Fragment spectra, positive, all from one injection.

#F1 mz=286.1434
286.1426[44] (precursor) | 257.1129[15] | 243.1025[24] | 242.0883[13] | 241.1209[9] (C16H17O2+ (CH3NO lost)) | 241.0856[33] (C15H13O3+ (C2H7N lost)) | 213.0912[25] (C14H13O2+ (C3H7NO lost)) | 201.0891[10] (C13H13O2+ (C4H7NO lost)) | 200.0792[27] | 199.0742[100] (C13H11O2+ (C4H9NO lost)) | 185.0611[10] | 183.0787[19] | 181.0630[15] | 172.0852[9] | 171.0820[9] | 159.0934[9] | 157.0643[7] (C11H9O+) | 155.0850[7] (C12H11+) | 154.0773[8] | 153.0667[11] | 149.0172[8] | 143.1170[8]
Interpretation: Ion formula C17H20NO3+; adduct and structure open. Observed at 140 s.

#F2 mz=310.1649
308.1987[3] | 253.0915[5] | 252.0930[14] | 251.0898[100] (C13H15O5+ (C3H9N lost)) | 236.1354[4] | 236.0682[7] | 209.0720[5] | 208.0686[5] | 207.0643[26] (C11H11O4+) | 201.1181[4] | 198.0795[3] | 192.0382[3] | 179.0696[4] | 175.1158[5] | 175.0391[30] | 164.0451[8] | 147.0442[16] (C9H7O2+ coumaroyl acylium) | 130.0816[5] | 129.1057[5] | 120.0809[8] (C8H10N+) | 119.0489[4] (C8H7O+) | 115.0541[6] (C9H7+)
Interpretation: Best structure, with high confidence: Sinapine, COc1cc(C=CC(=O)OCC[N+](C)(C)C)cc(OC)c1O (C16H24NO5, [M]+). Class: Cinnamic acids and derivatives. Observed at 178 s.
Structure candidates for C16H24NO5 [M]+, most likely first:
0.93 Sinapine, COc1cc(C=CC(=O)OCC[N+](C)(C)C)cc(OC)c1O
0.07 none of these

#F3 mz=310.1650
263.1505[5] | 252.0953[12] | 251.0911[100] (C13H15O5+ (C3H9N lost)) | 245.1343[4] | 236.0685[7] | 235.0552[5] | 225.0688[4] | 207.0653[34] (C11H11O4+) | 204.1398[4] | 183.1094[4] | 176.0456[8] | 175.0387[50] | 164.0471[8] | 163.0362[5] | 157.0365[6] | 152.0847[6] | 148.0460[9] | 147.0431[22] (C9H7O2+ coumaroyl acylium) | 129.1027[10] | 120.0800[9] (C8H10N+) | 119.0476[10] | 103.0532[4] (C8H7+)
Interpretation: Best structure, with high confidence: Sinapine, COc1cc(C=CC(=O)OCC[N+](C)(C)C)cc(OC)c1O (C16H24NO5, [M]+). Class: Cinnamic acids and derivatives. Observed at 179 s.
Structure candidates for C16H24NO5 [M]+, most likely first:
0.92 Sinapine, COc1cc(C=CC(=O)OCC[N+](C)(C)C)cc(OC)c1O
0.08 none of these

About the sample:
Organisms in the study include: Homo sapiens, Rattus norvegicus
MS platform: maXis
Preparation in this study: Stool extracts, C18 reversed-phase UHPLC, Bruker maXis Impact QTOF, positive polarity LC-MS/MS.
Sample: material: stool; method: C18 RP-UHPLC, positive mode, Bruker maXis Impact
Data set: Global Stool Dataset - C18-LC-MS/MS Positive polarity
Tags: Stool
